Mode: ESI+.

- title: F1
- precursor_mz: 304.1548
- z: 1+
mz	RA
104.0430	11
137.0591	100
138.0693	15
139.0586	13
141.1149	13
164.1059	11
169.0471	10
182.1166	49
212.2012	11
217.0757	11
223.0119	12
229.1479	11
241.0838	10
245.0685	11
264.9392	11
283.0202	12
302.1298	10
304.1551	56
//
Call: Ion formula C17H22NO4+; adduct and structure open. Estimated probability 0.91. Retention 1.1 min.

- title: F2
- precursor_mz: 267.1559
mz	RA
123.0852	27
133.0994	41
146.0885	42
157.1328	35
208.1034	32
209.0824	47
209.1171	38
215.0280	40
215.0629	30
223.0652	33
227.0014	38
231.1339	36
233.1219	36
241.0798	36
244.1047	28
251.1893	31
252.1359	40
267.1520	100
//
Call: No annotation. Retention 1.8 min.

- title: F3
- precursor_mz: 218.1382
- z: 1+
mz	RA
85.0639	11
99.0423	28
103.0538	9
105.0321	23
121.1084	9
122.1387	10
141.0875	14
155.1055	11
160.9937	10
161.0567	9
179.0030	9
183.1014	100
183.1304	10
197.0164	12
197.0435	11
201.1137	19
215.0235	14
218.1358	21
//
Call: Ion formula C10H20NO4+; adduct and structure open. Estimated probability 0.94. Retention 2.0 min.

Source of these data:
Source: Homo sapiens
Instrument: maXis
Preparation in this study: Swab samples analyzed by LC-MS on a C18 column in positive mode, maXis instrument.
Sample metadata: method: C18 column, positive mode, maXis; material: skin swab, chest
Data set: Surferbiome London
